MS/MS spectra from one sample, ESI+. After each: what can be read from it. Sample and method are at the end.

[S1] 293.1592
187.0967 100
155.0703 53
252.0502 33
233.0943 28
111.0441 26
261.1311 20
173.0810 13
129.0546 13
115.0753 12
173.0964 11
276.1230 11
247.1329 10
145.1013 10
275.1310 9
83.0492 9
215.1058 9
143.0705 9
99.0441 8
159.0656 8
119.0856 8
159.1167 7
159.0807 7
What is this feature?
C13H25O7+; most likely C13H24O7 as [M+H]+. No structure assigned. Retention 309 s.
Fragment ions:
- 83.0492 = C5H7O+
- 99.0441 = C5H7O2+
- 111.0441 = C6H7O2+
- 115.0753 = C6H11O2+
- 119.0856 = C9H11+
- 129.0546 = C6H9O3+
- 143.0705 = C7H11O3+
- 145.1013 = C11H13+
- 155.0703 = C8H11O3+
- 159.0656 = C7H11O4+
- 159.0807 = C11H11O+
- 159.1167 = C12H15+
- 173.0810 = C8H13O4+
- 173.0964 = C12H13O+
- 187.0967 = C9H15O4+

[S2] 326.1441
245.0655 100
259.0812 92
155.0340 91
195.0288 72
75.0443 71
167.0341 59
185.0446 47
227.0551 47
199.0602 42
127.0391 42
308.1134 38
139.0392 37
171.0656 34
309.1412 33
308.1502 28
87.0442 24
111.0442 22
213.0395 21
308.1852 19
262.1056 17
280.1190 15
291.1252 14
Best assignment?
The ion is C12H24NO9+. Retention 204 s.
Fragment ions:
- 75.0443 = C3H7O2+
- 87.0442 = C4H7O2+
- 111.0442 = C6H7O2+
- 127.0391 = C6H7O3+
- 139.0392 = C7H7O3+
- 155.0340 = C7H7O4+
- 167.0341 = C8H7O4+
- 171.0656 = C8H11O4+
- 195.0288 = C9H7O5+
- 199.0602 = C9H11O5+
- 213.0395 = C9H9O6+
- 227.0551 = C10H11O6+ (loss of C2H13NO3)
- 245.0655 = C10H13O7+ (loss of C2H11NO2)
- 259.0812 = C11H15O7+ (loss of CH9NO2)

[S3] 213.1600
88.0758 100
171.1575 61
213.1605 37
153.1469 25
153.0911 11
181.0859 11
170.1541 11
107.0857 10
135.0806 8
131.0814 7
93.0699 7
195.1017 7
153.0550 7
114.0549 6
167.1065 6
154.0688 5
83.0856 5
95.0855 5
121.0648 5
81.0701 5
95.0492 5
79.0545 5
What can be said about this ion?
C11H21N2O2+; most likely C11H20N2O2 as [M+H]+. No structure assigned. Retention 329 s.
Ranked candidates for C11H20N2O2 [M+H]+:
- N-cyclohexylmorpholine-4-carboxamide, O=C(NC1CCCCC1)N1CCOCC1, p=0.49
- none of these, p=0.51
Fragment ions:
- 79.0545 = C6H7+
- 81.0701 = C6H9+
- 83.0856 = C6H11+
- 88.0758 = C4H10NO+
- 93.0699 = C7H9+
- 95.0492 = C6H7O+
- 95.0855 = C7H11+
- 107.0857 = C8H11+
- 114.0549 = C5H8NO2+ (loss of C6H13N)
- 121.0648 = C8H9O+ (loss of C3H12N2O)
- 131.0814 = C5H11N2O2+ (loss of C6H10)
- 135.0806 = C9H11O+ (loss of C2H10N2O)
- 153.0911 = C9H13O2+ (loss of C2H8N2)
- 167.1065 = C10H15O2+ (loss of CH6N2)
- 170.1541 = C10H20NO+ (loss of HNCO)
- 213.1605 = C11H21N2O2+ (precursor)

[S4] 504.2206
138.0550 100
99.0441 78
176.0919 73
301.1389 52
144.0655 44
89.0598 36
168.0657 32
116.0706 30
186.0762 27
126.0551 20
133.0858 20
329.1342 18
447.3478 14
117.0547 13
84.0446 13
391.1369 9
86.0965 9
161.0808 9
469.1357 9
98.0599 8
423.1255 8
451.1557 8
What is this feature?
The ion is C21H34N3O11+. Retention 259 s.
Fragment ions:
- 84.0446 = C4H6NO+
- 86.0965 = C5H12N+
- 89.0598 = C4H9O2+
- 98.0599 = C5H8NO+
- 99.0441 = C5H7O2+
- 116.0706 = C5H10NO2+
- 117.0547 = C5H9O3+
- 126.0551 = C6H8NO2+
- 133.0858 = C6H13O3+
- 138.0550 = C7H8NO2+
- 144.0655 = C6H10NO3+
- 161.0808 = C7H13O4+
- 168.0657 = C8H10NO3+
- 176.0919 = C7H14NO4+
- 186.0762 = C8H12NO4+
- 301.1389 = C13H21N2O6+
- 329.1342 = C14H21N2O7+

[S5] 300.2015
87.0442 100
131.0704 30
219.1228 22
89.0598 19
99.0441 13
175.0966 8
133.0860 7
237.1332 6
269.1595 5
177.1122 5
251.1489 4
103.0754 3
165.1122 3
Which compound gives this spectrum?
C12H30NO7+; most likely C12H26O7 as [M+NH4]+. No structure assigned. Retention 218 s.
Ranked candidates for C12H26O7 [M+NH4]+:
- COC(COCCOCCOCCOCCO)OC, p=0.27
- none of these, p=0.73
Fragment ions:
- 87.0442 = C4H7O2+
- 89.0598 = C4H9O2+
- 99.0441 = C5H7O2+
- 131.0704 = C6H11O3+
- 133.0860 = C6H13O3+
- 219.1228 = C10H19O5+ (loss of C2H11NO2)
- 237.1332 = C10H21O6+ (loss of C2H9NO)
- 269.1595 = C11H25O7+ (loss of CH5N)

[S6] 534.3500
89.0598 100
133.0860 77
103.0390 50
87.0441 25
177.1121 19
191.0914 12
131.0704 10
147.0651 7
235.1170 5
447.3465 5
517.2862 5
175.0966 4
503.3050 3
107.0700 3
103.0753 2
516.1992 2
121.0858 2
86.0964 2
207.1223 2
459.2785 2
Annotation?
C23H52NO12+; most likely C23H48O12 as [M+NH4]+. No structure assigned. Likely class: Organooxygen compounds. Retention 256 s.
Ranked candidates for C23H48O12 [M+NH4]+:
- COCCOCCOCCOCCOCCOCCOCCOCCOCCOCCOCCO, p=0.43
- CC(O)COCCOCCOCCOCCOCCOCCOCCOCCOCCOCCO, p=0.04
- none of these, p=0.53
Fragment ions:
- 87.0441 = C4H7O2+
- 89.0598 = C4H9O2+
- 103.0390 = C4H7O3+
- 131.0704 = C6H11O3+
- 133.0860 = C6H13O3+
- 147.0651 = C6H11O4+
- 177.1121 = C8H17O4+
- 191.0914 = C8H15O5+
- 235.1170 = C10H19O6+

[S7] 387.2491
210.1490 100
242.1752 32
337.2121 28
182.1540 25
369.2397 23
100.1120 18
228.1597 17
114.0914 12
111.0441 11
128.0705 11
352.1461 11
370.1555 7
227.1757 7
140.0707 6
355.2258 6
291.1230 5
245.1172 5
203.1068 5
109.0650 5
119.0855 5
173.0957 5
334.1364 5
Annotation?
C19H35N2O6+; most likely C19H34N2O6 as [M+H]+. No structure assigned. Retention 322 s.
Fragment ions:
- 100.1120 = C6H14N+
- 109.0650 = C7H9O+
- 111.0441 = C6H7O2+
- 114.0914 = C6H12NO+
- 119.0855 = C9H11+
- 128.0705 = C6H10NO2+
- 140.0707 = C7H10NO2+
- 173.0957 = C12H13O+
- 182.1540 = C11H20NO+
- 203.1068 = C13H15O2+
- 210.1490 = C12H20NO2+
- 227.1757 = C12H23N2O2+
- 228.1597 = C12H22NO3+
- 242.1752 = C13H24NO3+
- 337.2121 = C18H29N2O4+ (loss of CH6O2)
- 369.2397 = C19H33N2O5+ (loss of H2O)

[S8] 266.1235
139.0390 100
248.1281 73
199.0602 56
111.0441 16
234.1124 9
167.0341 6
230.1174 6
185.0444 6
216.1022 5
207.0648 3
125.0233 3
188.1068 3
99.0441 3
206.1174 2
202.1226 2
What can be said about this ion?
C10H20NO7+; most likely C10H16O7 as [M+NH4]+. No structure assigned. Retention 205 s.
Fragment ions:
- 111.0441 = C6H7O2+
- 139.0390 = C7H7O3+
- 167.0341 = C8H7O4+ (loss of C2H13NO3)
- 185.0444 = C8H9O5+ (loss of C2H11NO2)
- 199.0602 = C9H11O5+ (loss of CH9NO2)

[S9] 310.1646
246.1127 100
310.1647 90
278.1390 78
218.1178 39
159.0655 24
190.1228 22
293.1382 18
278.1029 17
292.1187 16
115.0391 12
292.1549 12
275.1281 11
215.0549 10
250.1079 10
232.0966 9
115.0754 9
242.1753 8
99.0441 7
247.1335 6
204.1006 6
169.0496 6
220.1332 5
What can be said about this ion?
The ion is C16H24NO5+. Retention 302 s.
Fragment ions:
- 99.0441 = C5H7O2+
- 115.0391 = C5H7O3+
- 115.0754 = C6H11O2+
- 159.0655 = C7H11O4+
- 169.0496 = C8H9O4+
- 190.1228 = C12H16NO+
- 218.1178 = C13H16NO2+ (loss of C3H8O3)
- 220.1332 = C13H18NO2+ (loss of C3H6O3)
- 232.0966 = C13H14NO3+ (loss of C3H10O2)
- 246.1127 = C14H16NO3+ (loss of C2H8O2)
- 247.1335 = C15H19O3+ (loss of CH5NO2)
- 250.1079 = C13H16NO4+ (loss of C3H8O)
- 275.1281 = C16H19O4+ (loss of H2O + NH3)
- 278.1390 = C15H20NO4+ (loss of CH4O)
- 292.1549 = C16H22NO4+ (loss of H2O)
- 293.1382 = C16H21O5+ (loss of NH3)
- 310.1647 = C16H24NO5+ (precursor)

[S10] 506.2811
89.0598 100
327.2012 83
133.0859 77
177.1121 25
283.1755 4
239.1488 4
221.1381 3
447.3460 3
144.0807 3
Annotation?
C20H44NO13+; most likely C20H40O13 as [M+NH4]+. No structure assigned. Retention 182 s.
Ranked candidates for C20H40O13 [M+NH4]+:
- OCCOCCOCCOCCOCCOCCOCCOC1OC(CO)C(O)C(O)C1O (in silico), p=0.20
- none of these, p=0.80
Fragment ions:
- 89.0598 = C4H9O2+
- 133.0859 = C6H13O3+
- 177.1121 = C8H17O4+
- 283.1755 = C12H27O7+
- 327.2012 = C14H31O8+

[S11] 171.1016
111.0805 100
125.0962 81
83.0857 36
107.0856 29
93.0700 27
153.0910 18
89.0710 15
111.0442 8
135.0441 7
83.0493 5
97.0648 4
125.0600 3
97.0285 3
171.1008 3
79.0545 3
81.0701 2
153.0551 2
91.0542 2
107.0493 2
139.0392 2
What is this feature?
C9H15O3+; most likely C9H14O3 as [M+H]+. No structure assigned. Retention 259 s.
Fragment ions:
- 83.0493 = C5H7O+ (loss of C4H8O2)
- 83.0857 = C6H11+ (loss of C3H4O3)
- 93.0700 = C7H9+ (loss of C2H6O3)
- 97.0648 = C6H9O+ (loss of C3H6O2)
- 107.0856 = C8H11+ (loss of CH2O2 + H2O)
- 111.0442 = C6H7O2+ (loss of C3H8O)
- 111.0805 = C7H11O+ (loss of C2H4O2)
- 125.0962 = C8H13O+ (loss of CH2O2)
- 153.0910 = C9H13O2+ (loss of H2O)
- 171.1008 = C9H15O3+ (precursor)

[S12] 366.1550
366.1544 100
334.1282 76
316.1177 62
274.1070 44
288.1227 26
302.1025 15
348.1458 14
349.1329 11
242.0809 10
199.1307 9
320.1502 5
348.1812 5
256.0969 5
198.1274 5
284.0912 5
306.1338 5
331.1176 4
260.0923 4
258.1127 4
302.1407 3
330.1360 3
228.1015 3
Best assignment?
The ion is C18H24NO7+. Retention 253 s.
Fragment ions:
- 198.1274 = C14H16N+
- 228.1015 = C14H14NO2+
- 256.0969 = C15H14NO3+
- 258.1127 = C15H16NO3+
- 260.0923 = C14H14NO4+
- 274.1070 = C15H16NO4+ (loss of C3H8O3)
- 284.0912 = C16H14NO4+ (loss of C2H10O3)
- 288.1227 = C16H18NO4+ (loss of C2H6O3)
- 302.1025 = C16H16NO5+ (loss of C2H8O2)
- 306.1338 = C16H20NO5+ (loss of C2H4O2)
- 316.1177 = C17H18NO5+ (loss of CH6O2)
- 320.1502 = C17H22NO5+ (loss of CH2O2)
- 331.1176 = C18H19O6+ (loss of H2O + NH3)
- 334.1282 = C17H20NO6+ (loss of CH4O)
- 348.1458 = C18H22NO6+ (loss of H2O)
- 366.1544 = C18H24NO7+ (precursor)

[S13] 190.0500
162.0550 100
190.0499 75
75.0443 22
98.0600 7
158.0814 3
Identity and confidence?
C10H8NO3+; most likely C10H7NO3 as [M+H]+. No structure assigned. Retention 173 s.
Ranked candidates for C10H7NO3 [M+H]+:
- Kynurenic acid, O=C(O)c1cc(=O)c2ccccc2[nH]1, p=0.45
- none of these, p=0.55
Fragment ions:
- 162.0550 = C9H8NO2+ (loss of CO)
- 190.0499 = C10H8NO3+ (precursor)

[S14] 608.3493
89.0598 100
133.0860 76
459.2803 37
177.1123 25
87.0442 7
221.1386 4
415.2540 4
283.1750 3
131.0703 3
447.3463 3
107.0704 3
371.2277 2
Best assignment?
C25H54NO15+; most likely C25H50O15 as [M+NH4]+. No structure assigned. Retention 236 s.
Ranked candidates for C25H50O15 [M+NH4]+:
- OCCOCCOCCOCCOCCOCCOCCOCCOCCOCCOC1OCC(O)C(O)C1O (in silico), p=0.13
- OCCOCCOCCOCCOCCOCCOCCOCCOCCOCCOC1OC(CO)C(O)C1O (in silico), p=0.06
- O=C(O)OCCOCCOCCOCCOCCOCCOCCOCCOCCOCCOCCOCCO, p=0.04
- none of these, p=0.77
Fragment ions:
- 87.0442 = C4H7O2+
- 89.0598 = C4H9O2+
- 133.0860 = C6H13O3+
- 177.1123 = C8H17O4+
- 221.1386 = C10H21O5+
- 415.2540 = C18H39O10+
- 459.2803 = C20H43O11+

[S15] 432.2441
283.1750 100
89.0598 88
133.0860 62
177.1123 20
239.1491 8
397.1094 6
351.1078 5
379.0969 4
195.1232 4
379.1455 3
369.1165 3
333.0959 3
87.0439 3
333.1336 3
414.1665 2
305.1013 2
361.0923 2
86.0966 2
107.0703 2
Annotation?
C17H38NO11+; most likely C17H34O11 as [M+NH4]+. No structure assigned. Retention 176 s.
Fragment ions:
- 89.0598 = C4H9O2+
- 133.0860 = C6H13O3+
- 177.1123 = C8H17O4+
- 239.1491 = C10H23O6+
- 283.1750 = C12H27O7+

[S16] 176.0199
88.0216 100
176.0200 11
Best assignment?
The ion is C6H10NOS2+. Retention 233 s.
Ranked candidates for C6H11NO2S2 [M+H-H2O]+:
- 3-(dimethylcarbamothioylsulfanyl)propanoic acid, CN(C)C(=S)SCCC(=O)O, p=0.30
- none of these, p=0.70
Fragment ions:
- 88.0216 = C3H6NS+ (loss of C3H4OS)
- 176.0200 = C6H10NOS2+ (precursor)

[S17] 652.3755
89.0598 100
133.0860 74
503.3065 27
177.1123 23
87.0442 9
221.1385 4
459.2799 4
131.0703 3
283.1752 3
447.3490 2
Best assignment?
C27H58NO16+; most likely C27H54O16 as [M+NH4]+. No structure assigned. Likely class: Organooxygen compounds. Retention 248 s.
Ranked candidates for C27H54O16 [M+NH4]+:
- OCCOCCOCCOCCOCCOCCOCCOCCOCCOCCOCCOC1OCC(O)C(O)C1O (in silico), p=0.13
- OCCOCCOCCOCCOCCOCCOCCOCCOCCOCCOCCOC1OC(CO)C(O)C1O (in silico), p=0.03
- COC(=O)C(O)C(O)COCCOCCOCCOCCOCCOCCOCCOCCOCCOCCOCCO (in silico), p=0.03
- none of these, p=0.81
Fragment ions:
- 87.0442 = C4H7O2+
- 89.0598 = C4H9O2+
- 133.0860 = C6H13O3+
- 177.1123 = C8H17O4+
- 221.1385 = C10H21O5+
- 503.3065 = C22H47O12+

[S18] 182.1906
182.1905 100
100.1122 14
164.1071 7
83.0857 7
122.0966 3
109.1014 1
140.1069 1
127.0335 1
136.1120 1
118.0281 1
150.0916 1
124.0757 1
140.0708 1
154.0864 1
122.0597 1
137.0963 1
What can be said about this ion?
The ion is C12H24N+. Retention 282 s.
Fragment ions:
- 83.0857 = C6H11+ (loss of C6H13N)
- 100.1122 = C6H14N+ (loss of C6H10)
- 109.1014 = C8H13+ (loss of C4H11N)
- 182.1905 = C12H24N+ (precursor)

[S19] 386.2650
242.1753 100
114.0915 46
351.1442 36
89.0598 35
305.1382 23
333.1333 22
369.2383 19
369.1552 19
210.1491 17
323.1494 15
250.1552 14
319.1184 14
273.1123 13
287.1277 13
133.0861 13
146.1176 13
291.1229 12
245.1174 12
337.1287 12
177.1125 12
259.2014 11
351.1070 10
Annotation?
The ion is C19H36N3O5+. Retention 288 s.
Fragment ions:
- 114.0915 = C6H12NO+
- 146.1176 = C7H16NO2+
- 210.1491 = C12H20NO2+
- 242.1753 = C13H24NO3+
- 259.2014 = C13H27N2O3+
- 369.2383 = C19H33N2O5+ (loss of NH3)

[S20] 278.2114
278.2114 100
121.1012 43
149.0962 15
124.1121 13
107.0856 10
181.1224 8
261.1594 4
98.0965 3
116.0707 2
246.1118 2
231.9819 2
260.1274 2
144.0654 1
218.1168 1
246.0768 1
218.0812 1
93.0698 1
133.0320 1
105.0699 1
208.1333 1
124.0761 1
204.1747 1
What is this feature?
The ion is C17H28NO2+. Retention 314 s.
Fragment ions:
- 98.0965 = C6H12N+
- 107.0856 = C8H11+
- 116.0707 = C5H10NO2+
- 121.1012 = C9H13+
- 124.1121 = C8H14N+
- 149.0962 = C10H13O+
- 181.1224 = C11H17O2+ (loss of C6H11N)
- 278.2114 = C17H28NO2+ (precursor)

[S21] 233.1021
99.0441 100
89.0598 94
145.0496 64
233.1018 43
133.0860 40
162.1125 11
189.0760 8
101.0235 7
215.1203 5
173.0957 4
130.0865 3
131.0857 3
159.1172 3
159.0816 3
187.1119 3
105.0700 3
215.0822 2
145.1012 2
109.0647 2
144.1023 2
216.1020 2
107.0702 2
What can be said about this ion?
The ion is C10H17O6+. Retention 229 s.
Fragment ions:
- 89.0598 = C4H9O2+
- 99.0441 = C5H7O2+
- 101.0235 = C4H5O3+
- 133.0860 = C6H13O3+
- 145.0496 = C6H9O4+ (loss of C4H8O2)
- 189.0760 = C8H13O5+ (loss of C2H4O)
- 233.1018 = C10H17O6+ (precursor)

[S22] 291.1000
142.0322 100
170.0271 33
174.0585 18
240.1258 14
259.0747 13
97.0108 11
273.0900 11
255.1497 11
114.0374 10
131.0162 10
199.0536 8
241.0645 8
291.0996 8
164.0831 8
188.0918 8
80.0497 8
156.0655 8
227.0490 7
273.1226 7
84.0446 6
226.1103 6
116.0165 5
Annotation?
The ion is C11H19N2O5S+. Likely class: Carboxylic acids and derivatives. Retention 228 s.
Fragment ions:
- 80.0497 = C5H6N+
- 84.0446 = C4H6NO+
- 97.0108 = C5H5S+
- 114.0374 = C5H8NS+
- 116.0165 = C4H6NOS+
- 131.0162 = C5H7O2S+
- 142.0322 = C6H8NOS+
- 156.0655 = C7H10NO3+
- 170.0271 = C7H8NO2S+
- 174.0585 = C7H12NO2S+
- 188.0918 = C8H14NO4+
- 199.0536 = C8H11N2O2S+ (loss of C3H8O3)
- 227.0490 = C9H11N2O3S+ (loss of C2H8O2)
- 241.0645 = C10H13N2O3S+ (loss of CH6O2)
- 259.0747 = C10H15N2O4S+ (loss of CH4O)
- 273.0900 = C11H17N2O4S+ (loss of H2O)
- 291.0996 = C11H19N2O5S+ (precursor)

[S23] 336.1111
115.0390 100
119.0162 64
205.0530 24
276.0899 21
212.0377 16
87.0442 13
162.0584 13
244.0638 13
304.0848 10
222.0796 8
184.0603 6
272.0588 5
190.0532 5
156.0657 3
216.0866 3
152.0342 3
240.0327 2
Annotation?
C13H22NO7S+; most likely C13H21NO7S as [M+H]+. No structure assigned. Likely class: Carboxylic acids and derivatives. Retention 323 s.
Ranked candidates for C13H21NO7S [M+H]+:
- COC(=O)CCSCC(NC(=O)CCC(=O)OC)C(=O)OC (in silico), p=0.17
- none of these, p=0.83
Fragment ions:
- 87.0442 = C4H7O2+
- 115.0390 = C5H7O3+
- 119.0162 = C4H7O2S+
- 162.0584 = C6H12NO2S+
- 184.0603 = C8H10NO4+
- 190.0532 = C7H12NO3S+
- 205.0530 = C8H13O4S+
- 222.0796 = C8H16NO4S+
- 244.0638 = C10H14NO4S+ (loss of C3H8O3)
- 272.0588 = C11H14NO5S+ (loss of C2H8O2)
- 276.0899 = C11H18NO5S+ (loss of C2H4O2)
- 304.0848 = C12H18NO6S+ (loss of CH4O)

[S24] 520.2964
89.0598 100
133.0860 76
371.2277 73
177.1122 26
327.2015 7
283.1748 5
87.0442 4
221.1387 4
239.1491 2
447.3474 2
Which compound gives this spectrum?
C21H46NO13+; most likely C21H42O13 as [M+NH4]+. No structure assigned. Likely class: Organooxygen compounds. Retention 218 s.
Ranked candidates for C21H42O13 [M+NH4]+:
- OCCOCCOCCOCCOCCOCCOCCOCCOC1OCC(O)C(O)C1O (in silico), p=0.10
- OCCOCCOCCOCCOCCOCCOCCOCCOC1OC(CO)C(O)C1O (in silico), p=0.05
- none of these, p=0.85
Fragment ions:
- 89.0598 = C4H9O2+
- 133.0860 = C6H13O3+
- 177.1122 = C8H17O4+
- 283.1748 = C12H27O7+
- 327.2015 = C14H31O8+
- 371.2277 = C16H35O9+

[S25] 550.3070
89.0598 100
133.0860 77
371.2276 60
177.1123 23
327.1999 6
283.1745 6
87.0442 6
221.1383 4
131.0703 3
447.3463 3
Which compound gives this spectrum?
C22H48NO14+; most likely C22H44O14 as [M+NH4]+. No structure assigned. Retention 199 s.
Ranked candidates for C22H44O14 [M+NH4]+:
- OCCOCCOCCOCCOCCOCCOCCOCCOC1OC(CO)C(O)C(O)C1O (in silico), p=0.20
- none of these, p=0.80
Fragment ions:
- 87.0442 = C4H7O2+
- 89.0598 = C4H9O2+
- 133.0860 = C6H13O3+
- 177.1123 = C8H17O4+
- 283.1745 = C12H27O7+
- 371.2276 = C16H35O9+

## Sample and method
Source given for the study: environmental samples
Mass spectrometer: Q Exactive
Setting: coral reef, Moorea
Extract: solid-phase extraction (PPL)
Material: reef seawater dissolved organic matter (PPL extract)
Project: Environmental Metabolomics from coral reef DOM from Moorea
